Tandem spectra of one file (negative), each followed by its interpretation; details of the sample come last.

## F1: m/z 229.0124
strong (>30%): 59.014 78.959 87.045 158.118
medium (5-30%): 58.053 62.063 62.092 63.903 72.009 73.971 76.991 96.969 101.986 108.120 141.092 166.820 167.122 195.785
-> C5H10O8P-; most likely C5H11O8P as [M-H]-. No structure assigned. Confidence 0.94. Observed at 8.2 min. CE 30.
Ranked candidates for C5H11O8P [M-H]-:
  Ribulose 5-phosphate, O=C(CO)C(O)C(O)COP(=O)(O)O 0.30
  ribulose 1-phosphate, O=C(COP(=O)(O)O)C(O)C(O)CO 0.04
  O=C(CO)C(O)C(CO)OP(=O)(O)O 0.04
  other 0.62

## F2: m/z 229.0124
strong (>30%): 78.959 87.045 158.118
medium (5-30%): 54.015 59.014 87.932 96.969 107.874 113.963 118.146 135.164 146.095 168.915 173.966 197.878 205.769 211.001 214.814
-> C5H10O8P-; most likely C5H11O8P as [M-H]-. No structure assigned. Confidence 0.93. Observed at 7.6 min. CE 30.
Ranked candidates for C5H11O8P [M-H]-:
  Ribulose 5-phosphate, O=C(CO)C(O)C(O)COP(=O)(O)O 0.17
  Ribose 5-phosphate, O=P(O)(O)OCC1OC(O)C(O)C1O 0.08
  Ribose-5-phosphate, O=CC(O)C(O)C(O)COP(=O)(O)O 0.07
  other 0.68

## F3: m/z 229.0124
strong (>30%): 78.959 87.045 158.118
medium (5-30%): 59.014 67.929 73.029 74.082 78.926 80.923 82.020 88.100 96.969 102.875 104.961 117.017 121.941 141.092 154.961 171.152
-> C5H10O8P-; most likely C5H11O8P as [M-H]-. No structure assigned. Confidence 0.94. Observed at 7.7 min. CE 30.
Ranked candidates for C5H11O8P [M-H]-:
  Ribulose 5-phosphate, O=C(CO)C(O)C(O)COP(=O)(O)O 0.15
  Ribose 5-phosphate, O=P(O)(O)OCC1OC(O)C(O)C1O 0.06
  Ribose-5-phosphate, O=CC(O)C(O)C(O)COP(=O)(O)O 0.05
  other 0.74

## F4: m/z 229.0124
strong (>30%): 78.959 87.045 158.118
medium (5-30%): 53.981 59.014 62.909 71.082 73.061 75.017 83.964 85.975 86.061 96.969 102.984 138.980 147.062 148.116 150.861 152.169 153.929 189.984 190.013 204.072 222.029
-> C5H10O8P-; most likely C5H11O8P as [M-H]-. No structure assigned. Confidence 0.96. Observed at 7.3 min. CE 30.
Ranked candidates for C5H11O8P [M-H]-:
  Ribulose 5-phosphate, O=C(CO)C(O)C(O)COP(=O)(O)O 0.29
  Ribose-5-phosphate, O=CC(O)C(O)C(O)COP(=O)(O)O 0.07
  other 0.64

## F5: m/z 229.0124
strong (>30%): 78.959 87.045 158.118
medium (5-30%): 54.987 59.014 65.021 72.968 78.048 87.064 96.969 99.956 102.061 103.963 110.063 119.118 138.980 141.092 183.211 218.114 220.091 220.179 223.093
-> C5H10O8P-; most likely C5H11O8P as [M-H]-. No structure assigned. Confidence 0.97. Observed at 8.0 min. CE 30.
Ranked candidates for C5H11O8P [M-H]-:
  Ribulose 5-phosphate, O=C(CO)C(O)C(O)COP(=O)(O)O 0.29
  Ribose 5-phosphate, O=P(O)(O)OCC1OC(O)C(O)C1O 0.10
  Ribose-5-phosphate, O=CC(O)C(O)C(O)COP(=O)(O)O 0.07
  other 0.54

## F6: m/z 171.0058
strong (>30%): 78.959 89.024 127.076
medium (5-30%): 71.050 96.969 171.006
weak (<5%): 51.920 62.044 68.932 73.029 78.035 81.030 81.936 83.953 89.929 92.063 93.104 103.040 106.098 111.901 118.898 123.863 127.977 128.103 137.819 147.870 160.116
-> Composition C3H8O6P-; not identified further. Confidence 0.91. Observed at 7.3 min. CE 25.

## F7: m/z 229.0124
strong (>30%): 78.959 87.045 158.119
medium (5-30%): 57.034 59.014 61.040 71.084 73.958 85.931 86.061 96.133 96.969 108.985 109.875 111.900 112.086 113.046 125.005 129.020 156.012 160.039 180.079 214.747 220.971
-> C5H10O8P-; most likely C5H11O8P as [M-H]-. No structure assigned. Confidence 0.94. Observed at 7.2 min. CE 30.
Ranked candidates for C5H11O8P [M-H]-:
  Ribulose 5-phosphate, O=C(CO)C(O)C(O)COP(=O)(O)O 0.11
  Ribose-5-phosphate, O=CC(O)C(O)C(O)COP(=O)(O)O 0.05
  ribulose 1-phosphate, O=C(COP(=O)(O)O)C(O)C(O)CO 0.03
  other 0.81

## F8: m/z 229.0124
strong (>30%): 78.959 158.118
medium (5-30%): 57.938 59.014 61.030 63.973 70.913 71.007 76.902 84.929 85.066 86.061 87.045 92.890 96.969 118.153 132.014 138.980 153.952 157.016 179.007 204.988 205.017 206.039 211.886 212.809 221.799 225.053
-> Fragment formulas: 96.969 H2O4P-, 87.045 C4H7O2-, 78.959 O3P-, 59.014 C2H3O2-. C5H10O8P-; most likely C5H11O8P as [M-H]-. No structure assigned. Confidence 1.00. Observed at 7.2 min. CE 30.
Ranked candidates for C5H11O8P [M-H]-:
  Ribulose 5-phosphate, O=C(CO)C(O)C(O)COP(=O)(O)O 0.19
  Ribose 5-phosphate, O=P(O)(O)OCC1OC(O)C(O)C1O 0.13
  Ribose-5-phosphate, O=CC(O)C(O)C(O)COP(=O)(O)O 0.08
  ribulose 1-phosphate, O=C(COP(=O)(O)O)C(O)C(O)CO 0.03
  other 0.57

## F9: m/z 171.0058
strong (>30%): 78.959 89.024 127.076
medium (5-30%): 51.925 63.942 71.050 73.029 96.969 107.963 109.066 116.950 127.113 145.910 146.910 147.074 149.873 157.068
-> Peaks explained: 89.024 C3H5O3-, 78.959 O3P-, 73.029 C3H5O2-. Composition C3H8O6P-; not identified further. Confidence 0.91. Observed at 8.9 min. CE 25.

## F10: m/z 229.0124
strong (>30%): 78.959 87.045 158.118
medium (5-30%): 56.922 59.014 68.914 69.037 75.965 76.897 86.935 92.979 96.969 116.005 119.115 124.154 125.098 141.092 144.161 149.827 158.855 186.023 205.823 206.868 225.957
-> C5H10O8P-; most likely C5H11O8P as [M-H]-. No structure assigned. Confidence 0.93. Observed at 7.9 min. CE 30.
Ranked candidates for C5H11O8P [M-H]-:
  Ribulose 5-phosphate, O=C(CO)C(O)C(O)COP(=O)(O)O 0.17
  Ribose-5-phosphate, O=CC(O)C(O)C(O)COP(=O)(O)O 0.06
  ribulose 1-phosphate, O=C(COP(=O)(O)O)C(O)C(O)CO 0.04
  other 0.73

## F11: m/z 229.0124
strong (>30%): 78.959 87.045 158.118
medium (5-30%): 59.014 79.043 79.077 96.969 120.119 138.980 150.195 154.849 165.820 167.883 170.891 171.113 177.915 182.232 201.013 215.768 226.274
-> C5H10O8P-; most likely C5H11O8P as [M-H]-. No structure assigned. Confidence 0.97. Observed at 7.6 min. CE 30.
Ranked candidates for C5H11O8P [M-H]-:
  Ribulose 5-phosphate, O=C(CO)C(O)C(O)COP(=O)(O)O 0.24
  Ribose-5-phosphate, O=CC(O)C(O)C(O)COP(=O)(O)O 0.07
  O=C(CO)C(O)C(CO)OP(=O)(O)O 0.04
  other 0.65

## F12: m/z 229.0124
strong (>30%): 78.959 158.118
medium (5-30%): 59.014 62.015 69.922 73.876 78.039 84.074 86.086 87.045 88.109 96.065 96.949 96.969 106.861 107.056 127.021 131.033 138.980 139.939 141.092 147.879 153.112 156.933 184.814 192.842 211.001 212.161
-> Fragments: 211.001 C5H8O7P-, 138.980 C2H4O5P-, 96.969 H2O4P-, 87.045 C4H7O2-, 78.959 O3P-, 59.014 C2H3O2-. C5H10O8P-; most likely C5H11O8P as [M-H]-. No structure assigned. Confidence 1.00. Observed at 7.1 min. CE 30.
Ranked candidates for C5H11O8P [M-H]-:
  Ribulose 5-phosphate, O=C(CO)C(O)C(O)COP(=O)(O)O 0.17
  Ribose 5-phosphate, O=P(O)(O)OCC1OC(O)C(O)C1O 0.10
  Ribose-5-phosphate, O=CC(O)C(O)C(O)COP(=O)(O)O 0.07
  ribulose 1-phosphate, O=C(COP(=O)(O)O)C(O)C(O)CO 0.04
  other 0.62

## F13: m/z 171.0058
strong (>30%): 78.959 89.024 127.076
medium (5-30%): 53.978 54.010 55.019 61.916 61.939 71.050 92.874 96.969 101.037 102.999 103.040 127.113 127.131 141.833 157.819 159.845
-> Composition C3H8O6P-; not identified further. Confidence 0.91. Observed at 8.4 min. CE 25.

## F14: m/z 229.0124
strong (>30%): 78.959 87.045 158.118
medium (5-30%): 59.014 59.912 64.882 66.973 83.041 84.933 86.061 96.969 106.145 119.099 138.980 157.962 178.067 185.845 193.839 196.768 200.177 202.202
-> Fragments: 138.980 C2H4O5P-, 96.969 H2O4P-, 87.045 C4H7O2-, 78.959 O3P-, 59.014 C2H3O2-. C5H10O8P-; most likely C5H11O8P as [M-H]-. No structure assigned. Confidence 0.96. Observed at 7.5 min. CE 30.
Ranked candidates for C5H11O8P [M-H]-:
  Ribulose 5-phosphate, O=C(CO)C(O)C(O)COP(=O)(O)O 0.30
  Ribose 5-phosphate, O=P(O)(O)OCC1OC(O)C(O)C1O 0.09
  Ribose-5-phosphate, O=CC(O)C(O)C(O)COP(=O)(O)O 0.07
  other 0.54

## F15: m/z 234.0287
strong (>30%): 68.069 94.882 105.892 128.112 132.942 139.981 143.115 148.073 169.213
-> Unassigned. Observed at 7.8 min. CE 30.

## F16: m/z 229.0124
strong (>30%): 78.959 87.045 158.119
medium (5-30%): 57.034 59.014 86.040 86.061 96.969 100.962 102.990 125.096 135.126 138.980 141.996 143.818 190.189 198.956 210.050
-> C5H10O8P-; most likely C5H11O8P as [M-H]-. No structure assigned. Confidence 0.95. Observed at 7.5 min. CE 30.
Ranked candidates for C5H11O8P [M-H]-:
  Ribulose 5-phosphate, O=C(CO)C(O)C(O)COP(=O)(O)O 0.30
  Ribose 5-phosphate, O=P(O)(O)OCC1OC(O)C(O)C1O 0.08
  Ribose-5-phosphate, O=CC(O)C(O)C(O)COP(=O)(O)O 0.07
  ribulose 1-phosphate, O=C(COP(=O)(O)O)C(O)C(O)CO 0.04
  other 0.51

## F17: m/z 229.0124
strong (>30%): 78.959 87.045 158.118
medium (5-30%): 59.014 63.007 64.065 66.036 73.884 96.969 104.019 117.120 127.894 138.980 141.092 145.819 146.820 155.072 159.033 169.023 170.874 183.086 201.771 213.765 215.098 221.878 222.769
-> Fragment formulas: 96.969 H2O4P-, 87.045 C4H7O2-, 78.959 O3P-, 59.014 C2H3O2-. C5H10O8P-; most likely C5H11O8P as [M-H]-. No structure assigned. Confidence 1.00. Observed at 7.3 min. CE 30.
Ranked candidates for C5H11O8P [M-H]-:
  Ribulose 5-phosphate, O=C(CO)C(O)C(O)COP(=O)(O)O 0.24
  Ribose 5-phosphate, O=P(O)(O)OCC1OC(O)C(O)C1O 0.13
  Ribose-5-phosphate, O=CC(O)C(O)C(O)COP(=O)(O)O 0.08
  ribulose 1-phosphate, O=C(COP(=O)(O)O)C(O)C(O)CO 0.03
  other 0.52

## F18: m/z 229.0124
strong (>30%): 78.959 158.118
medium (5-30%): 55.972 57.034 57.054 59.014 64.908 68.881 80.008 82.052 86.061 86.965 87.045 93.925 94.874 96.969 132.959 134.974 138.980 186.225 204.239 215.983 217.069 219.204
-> C5H10O8P-; most likely C5H11O8P as [M-H]-. No structure assigned. Confidence 0.96. Observed at 7.2 min. CE 30.
Ranked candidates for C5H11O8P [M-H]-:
  Ribulose 5-phosphate, O=C(CO)C(O)C(O)COP(=O)(O)O 0.17
  Ribose 5-phosphate, O=P(O)(O)OCC1OC(O)C(O)C1O 0.13
  Ribose-5-phosphate, O=CC(O)C(O)C(O)COP(=O)(O)O 0.09
  ribulose 1-phosphate, O=C(COP(=O)(O)O)C(O)C(O)CO 0.03
  other 0.58

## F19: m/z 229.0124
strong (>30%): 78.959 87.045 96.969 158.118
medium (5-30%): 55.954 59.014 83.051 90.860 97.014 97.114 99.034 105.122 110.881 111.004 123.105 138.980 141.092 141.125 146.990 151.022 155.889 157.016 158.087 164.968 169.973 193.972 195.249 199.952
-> C5H10O8P-; most likely C5H11O8P as [M-H]-. No structure assigned. Confidence 1.00. Observed at 6.8 min. CE 30.
Ranked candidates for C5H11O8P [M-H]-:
  Ribulose 5-phosphate, O=C(CO)C(O)C(O)COP(=O)(O)O 0.24
  Ribose 5-phosphate, O=P(O)(O)OCC1OC(O)C(O)C1O 0.12
  Ribose-5-phosphate, O=CC(O)C(O)C(O)COP(=O)(O)O 0.07
  other 0.57

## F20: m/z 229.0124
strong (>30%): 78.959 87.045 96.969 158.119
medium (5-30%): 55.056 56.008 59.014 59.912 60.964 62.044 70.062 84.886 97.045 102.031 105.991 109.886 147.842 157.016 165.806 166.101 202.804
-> Assigned ions: 96.969 H2O4P-, 87.045 C4H7O2-, 78.959 O3P-, 59.014 C2H3O2-. C5H10O8P-; most likely C5H11O8P as [M-H]-. No structure assigned. Confidence 0.94. Observed at 7.4 min. CE 30.
Ranked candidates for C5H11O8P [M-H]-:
  Ribulose 5-phosphate, O=C(CO)C(O)C(O)COP(=O)(O)O 0.17
  Ribose 5-phosphate, O=P(O)(O)OCC1OC(O)C(O)C1O 0.07
  Ribose-5-phosphate, O=CC(O)C(O)C(O)COP(=O)(O)O 0.05
  ribulose 1-phosphate, O=C(COP(=O)(O)O)C(O)C(O)CO 0.04
  other 0.67

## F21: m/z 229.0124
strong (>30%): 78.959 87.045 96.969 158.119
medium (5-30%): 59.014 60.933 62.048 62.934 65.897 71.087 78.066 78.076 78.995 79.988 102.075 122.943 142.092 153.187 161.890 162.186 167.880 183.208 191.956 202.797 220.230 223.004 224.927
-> C5H10O8P-; most likely C5H11O8P as [M-H]-. No structure assigned. Confidence 1.00. Observed at 7.8 min. CE 30.
Ranked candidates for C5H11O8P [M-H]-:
  Ribulose 5-phosphate, O=C(CO)C(O)C(O)COP(=O)(O)O 0.24
  ribulose 1-phosphate, O=C(COP(=O)(O)O)C(O)C(O)CO 0.03
  other 0.73

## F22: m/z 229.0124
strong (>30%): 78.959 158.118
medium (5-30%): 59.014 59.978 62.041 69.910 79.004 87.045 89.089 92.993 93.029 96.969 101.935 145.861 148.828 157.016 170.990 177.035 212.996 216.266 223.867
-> Peaks explained: 87.045 C4H7O2-, 78.959 O3P-. C5H10O8P-; most likely C5H11O8P as [M-H]-. No structure assigned. Confidence 0.95. Observed at 6.7 min. CE 30.
Ranked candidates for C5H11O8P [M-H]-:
  Ribulose 5-phosphate, O=C(CO)C(O)C(O)COP(=O)(O)O 0.14
  Ribose-5-phosphate, O=CC(O)C(O)C(O)COP(=O)(O)O 0.08
  Ribose 5-phosphate, O=P(O)(O)OCC1OC(O)C(O)C1O 0.08
  other 0.70

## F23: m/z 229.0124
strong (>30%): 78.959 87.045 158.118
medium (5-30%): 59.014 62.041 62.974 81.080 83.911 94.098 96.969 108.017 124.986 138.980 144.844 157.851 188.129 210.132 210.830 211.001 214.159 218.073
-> C5H10O8P-; most likely C5H11O8P as [M-H]-. No structure assigned. Confidence 0.96. Observed at 7.5 min. CE 30.
Ranked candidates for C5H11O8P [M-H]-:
  Ribulose 5-phosphate, O=C(CO)C(O)C(O)COP(=O)(O)O 0.22
  Ribose 5-phosphate, O=P(O)(O)OCC1OC(O)C(O)C1O 0.10
  Ribose-5-phosphate, O=CC(O)C(O)C(O)COP(=O)(O)O 0.08
  ribulose 1-phosphate, O=C(COP(=O)(O)O)C(O)C(O)CO 0.04
  other 0.56

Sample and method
Organism: Mus musculus
Mass spectrometer: Thermo Scientific Orbitrap Fusion
Study design: Mouse models of citrin deficiency lacking the NADH shuttle genes Slc25a13 and/or Gpd2 were given water or 5% glycerol for two days. Liver glycerol-3-phosphate, hexose phosphates and pentose phosphates were measured to test which metabolite activates ChREBP.
Method: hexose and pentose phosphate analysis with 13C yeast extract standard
Material: liver
This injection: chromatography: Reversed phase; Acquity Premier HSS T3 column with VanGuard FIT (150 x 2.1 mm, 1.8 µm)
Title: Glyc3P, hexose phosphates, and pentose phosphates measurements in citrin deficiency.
